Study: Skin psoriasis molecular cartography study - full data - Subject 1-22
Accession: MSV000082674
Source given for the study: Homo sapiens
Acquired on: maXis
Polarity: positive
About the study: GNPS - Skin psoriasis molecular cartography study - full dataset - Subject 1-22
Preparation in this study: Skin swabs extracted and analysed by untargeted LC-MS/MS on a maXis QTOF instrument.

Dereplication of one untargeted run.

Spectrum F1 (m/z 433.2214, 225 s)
m/z 107.0488 (339) <C7H7O+>
m/z 131.0486 (205) <C9H7O+>
m/z 173.0609 (60) <C11H9O2+>
m/z 173.0975 (72)
m/z 187.1109 (193) <C13H15O+>
m/z 189.1254 (76)
m/z 213.1279 (81) <C15H17O+>
m/z 307.1679 (999) <C21H23O2+ (C3H10O5 lost)>
m/z 308.1729 (230)
m/z 349.1808 (296) <C23H25O3+ (CH8O4 lost)>
m/z 350.1815 (69)
m/z 361.1808 (267) <C24H25O3+ (H8O4 lost)>
m/z 362.1810 (81)
m/z 379.1887 (122) <C24H27O4+ (3 H2O lost)>
Which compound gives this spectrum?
C24H33O7+; most likely C24H32O7 as [M+H]+. No structure assigned.

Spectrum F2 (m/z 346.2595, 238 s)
m/z 123.0829 (36)
m/z 127.1126 (36)
m/z 155.1067 (46) <C9H15O2+ (C9H21NO3 lost)>
m/z 165.1270 (36)
m/z 175.1489 (34)
m/z 189.1266 (34)
m/z 193.1585 (96)
m/z 211.1694 (131) <C13H23O2+ (C5H13NO3 lost)>
m/z 275.2000 (87) <C18H27O2+ (H9NO3 lost)>
m/z 293.2116 (189) <C18H29O3+ (2 H2O + NH3 lost)>
m/z 294.2159 (44)
m/z 311.2224 (999) <C18H31O4+ (H2O + NH3 lost)>
m/z 312.2267 (203)
m/z 346.2593 (177) <C18H36NO5+ precursor>
Which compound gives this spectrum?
C18H36NO5+; most likely C18H32O5 as [M+NH4]+. No structure assigned.

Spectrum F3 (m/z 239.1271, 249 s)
m/z 105.0334 (297) <C7H5O+ (C6H14O3 lost)>
m/z 163.0750 (999) <C10H11O2+ (C3H8O2 lost)>
m/z 164.0770 (102)
m/z 239.1266 (28) <C13H19O4+ precursor>
What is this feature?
C13H19O4+; most likely C13H18O4 as [M+H]+. No structure assigned.
Candidates for C13H18O4 [M+H]+, with the chance of each: 1-(2-hydroxypropoxy)propan-2-yl benzoate, CC(O)COCC(C)OC(=O)c1ccccc1 (0.30); 3-(3-hydroxypropoxy)propyl benzoate, O=C(OCCCOCCCO)c1ccccc1 (0.12); 2-(2-hydroxypropoxy)propyl benzoate, CC(O)COC(C)COC(=O)c1ccccc1 (0.06); 1-(1-hydroxypropan-2-yloxy)propan-2-yl benzoate, CC(CO)OCC(C)OC(=O)c1ccccc1 (0.06); 2-(1-hydroxypropan-2-yloxy)propyl benzoate, CC(CO)OC(C)COC(=O)c1ccccc1 (0.03); other (0.43)

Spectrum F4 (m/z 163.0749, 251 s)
m/z 105.0325 (474) <C7H5O+ (C3H6O lost)>
m/z 105.9671 (10)
m/z 131.0450 (29)
m/z 131.0721 (15)
m/z 135.0380 (10)
m/z 135.1181 (13)
m/z 146.1006 (17)
m/z 163.0743 (999) <C10H11O2+ precursor>
What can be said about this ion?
Ion formula C10H11O2+; adduct and structure open. May be an in-source fragment.

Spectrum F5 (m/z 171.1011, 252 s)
m/z 79.0545 (36) <C6H7+ (C3H8O3 lost)>
m/z 85.0636 (32) <C5H9O+ (C4H6O2 lost)>
m/z 93.0709 (53) <C7H9+ (C2H6O3 lost)>
m/z 97.1011 (25) <C7H13+ (C2H2O3 lost)>
m/z 99.0434 (188) <C5H7O2+ (C4H8O lost)>
m/z 101.0221 (68) <C4H5O3+ (C5H10 lost)>
m/z 107.0857 (124) <C8H11+ (CH2O2 + H2O lost)>
m/z 109.0641 (21) <C7H9O+ (C2H6O2 lost)>
m/z 111.0448 (165) <C6H7O2+ (C3H8O lost)>
m/z 119.0348 (34)
m/z 125.0981 (67)
m/z 135.0793 (78) <C9H11O+ (2 H2O lost)>
m/z 153.0897 (43)
m/z 171.1006 (999) <C9H15O3+ precursor>
Identity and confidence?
Ion formula C9H15O3+; adduct and structure open. May be an in-source fragment.

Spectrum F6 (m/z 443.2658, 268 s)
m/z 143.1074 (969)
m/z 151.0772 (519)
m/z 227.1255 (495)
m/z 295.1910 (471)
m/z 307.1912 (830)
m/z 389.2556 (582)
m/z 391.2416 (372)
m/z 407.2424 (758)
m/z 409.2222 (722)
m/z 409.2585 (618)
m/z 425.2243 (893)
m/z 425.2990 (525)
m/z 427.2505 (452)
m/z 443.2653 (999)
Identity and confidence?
Unassigned.

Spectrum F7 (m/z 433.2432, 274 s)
m/z 97.1006 (41) <C7H13+>
m/z 125.0970 (111) <C8H13O+>
m/z 171.1013 (59) <C9H15O3+>
m/z 172.1038 (24)
m/z 189.1119 (181) <C9H17O4+>
m/z 227.1277 (838) <C12H19O4+>
m/z 228.1312 (94)
m/z 245.1380 (542) <C12H21O5+ (C9H16O4 lost)>
m/z 246.1403 (62)
m/z 397.2220 (252) <C21H33O7+ (2 H2O lost)>
m/z 398.2270 (43)
m/z 415.2332 (999) <C21H35O8+ (H2O lost)>
m/z 416.2371 (212)
m/z 417.2370 (47)
Annotation?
Best ion formula, uncertain: C21H37O9+.

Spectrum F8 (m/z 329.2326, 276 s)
m/z 109.1016 (94) <C8H13+>
m/z 139.1101 (180)
m/z 155.1067 (100) <C9H15O2+ (C9H18O3 lost)>
m/z 157.1222 (468) <C9H17O2+ (C9H16O3 lost)>
m/z 163.1107 (101) <C11H15O+ (C7H18O4 lost)>
m/z 173.1184 (145) <C9H17O3+ (C9H16O2 lost)>
m/z 195.1360 (126)
m/z 211.1318 (367) <C12H19O3+ (C6H14O2 lost)>
m/z 275.1994 (91) <C18H27O2+ (3 H2O lost)>
m/z 293.2104 (999) <C18H29O3+ (2 H2O lost)>
m/z 294.2174 (203) <C18H30O3+•>
m/z 295.1903 (86) <C17H27O4+ (CH6O lost)>
m/z 311.2211 (700) <C18H31O4+ (H2O lost)>
m/z 312.2277 (90)
Best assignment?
C18H33O5+; most likely C18H32O5 as [M+H]+. No structure assigned.

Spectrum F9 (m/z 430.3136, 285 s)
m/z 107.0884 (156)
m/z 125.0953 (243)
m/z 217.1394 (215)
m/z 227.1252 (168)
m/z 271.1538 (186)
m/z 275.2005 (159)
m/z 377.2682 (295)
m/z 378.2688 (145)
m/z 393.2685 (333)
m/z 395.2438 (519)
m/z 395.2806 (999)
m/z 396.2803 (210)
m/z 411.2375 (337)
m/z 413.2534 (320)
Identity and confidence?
Not annotated.

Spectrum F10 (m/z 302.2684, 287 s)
m/z 111.1179 (102) <C8H15+ (C9H21NO3 lost)>
m/z 113.0592 (230) <C6H9O2+ (C11H27NO lost)>
m/z 123.1184 (111)
m/z 137.0607 (150)
m/z 183.1762 (162)
m/z 236.2376 (275) <C16H30N+ (CH6O3 lost)>
m/z 246.2214 (166)
m/z 249.2275 (130)
m/z 264.2324 (119)
m/z 266.2470 (999) <C17H32NO+ (2 H2O lost)>
m/z 267.1967 (205)
m/z 267.2490 (238)
m/z 284.2547 (174)
m/z 302.2702 (358) <C17H36NO3+ precursor>
Best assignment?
Ion formula C17H36NO3+; adduct and structure open.

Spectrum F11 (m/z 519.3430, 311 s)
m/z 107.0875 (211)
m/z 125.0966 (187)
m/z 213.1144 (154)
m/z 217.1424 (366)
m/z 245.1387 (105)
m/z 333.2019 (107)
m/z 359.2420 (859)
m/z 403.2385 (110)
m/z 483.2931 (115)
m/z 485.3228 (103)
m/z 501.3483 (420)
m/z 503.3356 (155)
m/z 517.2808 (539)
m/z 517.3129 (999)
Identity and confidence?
Not annotated.

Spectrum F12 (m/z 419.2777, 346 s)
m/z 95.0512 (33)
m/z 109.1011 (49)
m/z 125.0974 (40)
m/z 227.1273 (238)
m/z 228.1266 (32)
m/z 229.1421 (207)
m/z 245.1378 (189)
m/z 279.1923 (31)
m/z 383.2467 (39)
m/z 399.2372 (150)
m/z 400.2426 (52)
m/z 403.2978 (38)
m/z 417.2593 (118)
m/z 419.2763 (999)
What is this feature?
Not annotated.

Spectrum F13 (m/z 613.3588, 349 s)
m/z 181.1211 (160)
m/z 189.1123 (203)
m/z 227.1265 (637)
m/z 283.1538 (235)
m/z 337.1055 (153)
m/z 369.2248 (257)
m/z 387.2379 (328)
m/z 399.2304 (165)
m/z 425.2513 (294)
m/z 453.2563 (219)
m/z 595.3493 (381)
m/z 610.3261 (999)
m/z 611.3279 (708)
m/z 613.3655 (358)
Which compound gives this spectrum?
No confident match or formula.

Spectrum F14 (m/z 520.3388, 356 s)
m/z 86.0970 (11)
m/z 104.1073 (166) <C5H14NO+>
m/z 184.0729 (531) <C5H15NO4P+>
m/z 185.0758 (38)
m/z 258.1089 (14)
m/z 337.2724 (32) <C21H37O3+ (C5H14NO4P lost)>
m/z 502.3315 (48) <C26H49NO6P+ (H2O lost)>
m/z 503.3352 (16)
m/z 504.3493 (12)
m/z 517.3223 (12)
m/z 517.3786 (11)
m/z 518.3271 (14)
m/z 520.3393 (999) <C26H51NO7P+ precursor>
What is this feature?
LPC 18:2, C26H50NO7P, [M+H]+; lysophosphatidylcholine by its class-specific fragments.

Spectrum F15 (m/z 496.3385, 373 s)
m/z 104.1060 (323) <C5H14NO+>
m/z 119.0859 (47) <C9H11+>
m/z 149.1326 (52) <C11H17+>
m/z 173.1548 (61) <C10H21O2+>
m/z 184.0722 (566) <C5H15NO4P+>
m/z 209.1552 (54)
m/z 293.1734 (36)
m/z 445.3290 (38)
m/z 463.3069 (35)
m/z 478.3288 (35) <C24H49NO6P+ (H2O lost)>
m/z 479.3436 (73)
m/z 481.3712 (77)
m/z 493.3503 (36)
m/z 496.3386 (999) <C24H51NO7P+ precursor>
Annotation?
lysophosphatidylcholine; LPC 16:0; C24H50NO7P; [M+H]+.

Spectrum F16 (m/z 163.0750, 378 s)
m/z 105.0335 (347) <C7H5O+ (C3H6O lost)>
m/z 106.0370 (22)
m/z 163.0752 (999) <C10H11O2+ precursor>
What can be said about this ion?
Ion formula C10H11O2+; adduct and structure open.
Candidates for C10H10O2 [M+H]+, with the chance of each: Benzoylacetone, CC(=O)CC(=O)c1ccccc1 (0.29); Allyl benzoate, C=CCOC(=O)c1ccccc1 (0.20); other (0.51)

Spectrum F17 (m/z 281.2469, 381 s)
m/z 83.0859 (161) <C6H11+ (C12H22O2 lost)>
m/z 97.1010 (271) <C7H13+ (C11H20O2 lost)>
m/z 111.1165 (248) <C8H15+ (C10H18O2 lost)>
m/z 123.1159 (95) <C9H15+ (C9H18O2 lost)>
m/z 125.1322 (133) <C9H17+ (C9H16O2 lost)>
m/z 139.1471 (123) <C10H19+ (C8H14O2 lost)>
m/z 165.1265 (163) <C11H17O+ (C7H16O lost)>
m/z 179.1421 (143) <C12H19O+ (C6H14O lost)>
m/z 197.1542 (90) <C12H21O2+ (C6H12 lost)>
m/z 245.2258 (598) <C18H29+ (2 H2O lost)>
m/z 246.2281 (103)
m/z 263.2363 (999) <C18H31O+ (H2O lost)>
m/z 264.2416 (180)
m/z 281.2471 (433) <C18H33O2+ precursor>
What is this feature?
Ion formula C18H33O2+; adduct and structure open. Class: Fatty Acyls.

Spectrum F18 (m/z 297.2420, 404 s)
m/z 83.0865 (92) <C6H11+>
m/z 95.0846 (87) <C7H11+>
m/z 109.1018 (155) <C8H13+ (C10H20O3 lost)>
m/z 121.1022 (130) <C9H13+ (C9H20O3 lost)>
m/z 135.1178 (208) <C10H15+ (C8H18O3 lost)>
m/z 151.1476 (117) <C11H19+ (C7H14O3 lost)>
m/z 183.1375 (209) <C11H19O2+ (C7H14O lost)>
m/z 233.2257 (551) <C17H29+ (CH2O2 + H2O lost)>
m/z 243.2113 (137) <C18H27+ (3 H2O lost)>
m/z 251.2375 (330) <C17H31O+ (CH2O2 lost)>
m/z 261.2202 (242) <C18H29O+ (2 H2O lost)>
m/z 279.2310 (999) <C18H31O2+ (H2O lost)>
m/z 280.2318 (160)
m/z 297.2420 (414) <C18H33O3+ precursor>
Annotation?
Ion formula C18H33O3+; adduct and structure open.

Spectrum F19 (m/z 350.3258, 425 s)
m/z 85.1005 (64) <C6H13+>
m/z 89.0599 (110)
m/z 93.0698 (28)
m/z 99.1156 (31)
m/z 111.1162 (29)
m/z 113.1317 (50) <C8H17+>
m/z 115.0566 (24)
m/z 125.0949 (34)
m/z 151.0958 (999) <C6H15O4+ (C13H29N lost)>
m/z 161.1134 (28)
m/z 229.1660 (25)
m/z 263.2417 (27)
m/z 333.2995 (887) <C19H41O4+ (NH3 lost)>
m/z 334.3016 (185)
Which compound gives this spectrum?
C19H44NO4+; most likely C19H40O4 as [M+NH4]+. No structure assigned. Class: Organooxygen compounds.
Candidates for C19H40O4 [M+NH4]+, with the chance of each: 2-[2-(2-tridecoxyethoxy)ethoxy]ethanol, CCCCCCCCCCCCCOCCOCCOCCO (0.50); 2-[2-[2-(11-methyldodecoxy)ethoxy]ethoxy]ethanol, CC(C)CCCCCCCCCCOCCOCCOCCO (0.08); other (0.42)

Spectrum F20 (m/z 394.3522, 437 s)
m/z 89.0597 (39)
m/z 133.0855 (73)
m/z 151.0942 (26)
m/z 159.1166 (25)
m/z 177.1120 (41)
m/z 195.1223 (179) <C8H19O5+ (C13H29N lost)>
m/z 377.3253 (999) <C21H45O5+ (NH3 lost)>
m/z 378.3285 (212)
m/z 379.3304 (24)
m/z 394.3532 (28) <C21H48NO5+ precursor>
What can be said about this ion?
C21H48NO5+; most likely C21H44O5 as [M+NH4]+. No structure assigned. Class: Organooxygen compounds.
Candidates for C21H44O5 [M+NH4]+, with the chance of each: 2-[2-[2-(2-tridecoxyethoxy)ethoxy]ethoxy]ethanol, CCCCCCCCCCCCCOCCOCCOCCOCCO (0.25); 2-[2-[2-[2-(11-methyldodecoxy)ethoxy]ethoxy]ethoxy]ethanol, CC(C)CCCCCCCCCCOCCOCCOCCOCCO (0.03); other (0.72)

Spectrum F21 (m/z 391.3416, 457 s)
m/z 85.1035 (30)
m/z 89.0612 (185)
m/z 90.0639 (24)
m/z 107.0701 (97) <C4H11O3+>
m/z 127.1493 (36) <C9H19+>
m/z 133.0858 (261)
m/z 151.0959 (43) <C6H15O4+>
m/z 177.1113 (149)
m/z 195.1218 (625) <C8H19O5+ (C14H28 lost)>
m/z 196.1243 (58)
m/z 269.2458 (23)
m/z 285.2779 (76) <C18H37O2+ (C4H10O3 lost)>
m/z 389.2566 (125)
m/z 391.3421 (999) <C22H47O5+ precursor>
What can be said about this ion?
C22H47O5+; most likely C22H46O5 as [M+H]+. No structure assigned. Class: Organooxygen compounds.
Candidates for C22H46O5 [M+H]+, with the chance of each: 2-[2-[2-(2-tetradecoxyethoxy)ethoxy]ethoxy]ethanol, CCCCCCCCCCCCCCOCCOCCOCCOCCO (0.48); other (0.52)

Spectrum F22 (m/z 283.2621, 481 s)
m/z 95.0853 (160) <C7H11+ (C11H24O2 lost)>
m/z 97.0652 (151) <C6H9O+ (C12H26O lost)>
m/z 109.1039 (121)
m/z 121.1036 (173)
m/z 135.1180 (215) <C10H15+ (C8H20O2 lost)>
m/z 139.1125 (197) <C9H15O+ (C9H20O lost)>
m/z 149.1334 (136) <C11H17+ (C7H18O2 lost)>
m/z 163.1466 (173)
m/z 167.1423 (185) <C11H19O+ (C7H16O lost)>
m/z 177.1622 (274)
m/z 247.2430 (444) <C18H31+ (2 H2O lost)>
m/z 265.2515 (999) <C18H33O+ (H2O lost)>
m/z 266.2580 (133)
m/z 283.2622 (468) <C18H35O2+ precursor>
What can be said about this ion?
Ion formula C18H35O2+; adduct and structure open.
